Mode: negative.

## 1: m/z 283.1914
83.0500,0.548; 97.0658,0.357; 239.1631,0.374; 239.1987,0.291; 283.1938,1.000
Composition C16H27O4-; not identified further. (p = 0.96). Elutes at 10.8 min. CE 30.
Annotated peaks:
  83.0500 C5H7O-
  97.0658 C6H9O-
  283.1938 C16H27O4- (precursor)

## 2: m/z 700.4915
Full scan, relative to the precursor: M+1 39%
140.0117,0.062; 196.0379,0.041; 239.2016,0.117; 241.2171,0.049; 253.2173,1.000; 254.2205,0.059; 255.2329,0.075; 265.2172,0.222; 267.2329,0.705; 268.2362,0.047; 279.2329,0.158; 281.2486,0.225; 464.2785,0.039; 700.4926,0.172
Head-group and chain ions give phosphatidylethanolamine: PE 16:1_17:1, C38H72NO8P, [M-H]-. Elutes at 10.8 min. CE 30.
Annotated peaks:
  140.0117 C2H7NO4P-
  196.0379 C5H11NO5P-
  239.2016 C15H27O2-
  241.2171 C15H29O2-
  253.2173 C16H29O2-
  255.2329 C16H31O2-
  265.2172 C17H29O2-
  267.2329 C17H31O2-
  279.2329 C18H31O2-
  281.2486 C18H33O2-
  700.4926 C38H71NO8P- (precursor)

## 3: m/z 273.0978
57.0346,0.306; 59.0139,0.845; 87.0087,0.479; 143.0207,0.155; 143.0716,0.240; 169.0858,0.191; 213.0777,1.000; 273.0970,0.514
Composition C12H17O7-; not identified further. (p = 0.99). Elutes at 10.8 min. CE 30.
Annotated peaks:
  57.0346 C3H5O-
  59.0139 C2H3O2-
  87.0087 C3H3O3-
  143.0207 C2H7O7-
  143.0716 C7H11O3-
  213.0777 C10H13O5-
  273.0970 C12H17O7- (precursor)

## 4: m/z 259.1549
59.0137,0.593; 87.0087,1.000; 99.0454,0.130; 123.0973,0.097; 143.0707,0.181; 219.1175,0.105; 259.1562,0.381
Composition C13H23O5-; not identified further. (p = 1.00). Elutes at 10.8 min. CE 30.
Annotated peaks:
  59.0137 C2H3O2-
  87.0087 C3H3O3-
  99.0454 C5H7O2-
  143.0707 C7H11O3-
  259.1562 C13H23O5- (precursor)

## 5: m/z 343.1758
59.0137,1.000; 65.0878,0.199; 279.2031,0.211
Composition C17H27O7-; not identified further. (p = 0.92). Elutes at 10.8 min. CE 30.
Annotated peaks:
  59.0137 C2H3O2-

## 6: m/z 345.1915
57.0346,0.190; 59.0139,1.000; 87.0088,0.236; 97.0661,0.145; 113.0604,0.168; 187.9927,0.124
Composition C17H29O7-; not identified further. (p = 0.98). Elutes at 10.8 min. CE 30.
Annotated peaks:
  57.0346 C3H5O-
  59.0139 C2H3O2-
  87.0088 C3H3O3-
  97.0661 C6H9O-
  113.0604 C6H9O2-

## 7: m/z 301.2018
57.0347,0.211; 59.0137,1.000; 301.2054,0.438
Composition C16H29O5-; not identified further. (p = 0.91). Elutes at 10.8 min. CE 30.
Annotated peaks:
  57.0347 C3H5O-
  59.0137 C2H3O2-
  301.2054 C16H29O5- (precursor)

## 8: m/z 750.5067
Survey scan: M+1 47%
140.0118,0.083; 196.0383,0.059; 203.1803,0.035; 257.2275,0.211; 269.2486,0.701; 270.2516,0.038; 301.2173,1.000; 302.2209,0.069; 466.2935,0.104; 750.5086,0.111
phosphatidylethanolamine; PE 17:0_20:5; C42H74NO8P; [M-H]-. Chain lengths come from the fragments; sn-positions and double-bond positions are open. Elutes at 10.8 min. CE 30.
Annotated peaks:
  140.0118 C2H7NO4P-
  196.0383 C5H11NO5P-
  257.2275 C19H29-
  269.2486 C17H33O2-
  301.2173 C20H29O2-
  466.2935 C22H45NO7P-
  750.5086 C42H73NO8P- (precursor)

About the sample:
Sample origin: Caenorhabditis elegans
MS platform: Thermo Orbitrap ID-X Tribrid
Sample metadata: method: negative mode lipidomics, C18; time: day 1 adult; medium: NGM plates with OP50, 51 mM NaCl; material: whole worms (day 1 adults); genotype: osm-8(dr170) mutant; sample source: C.Elegans tissue
Project: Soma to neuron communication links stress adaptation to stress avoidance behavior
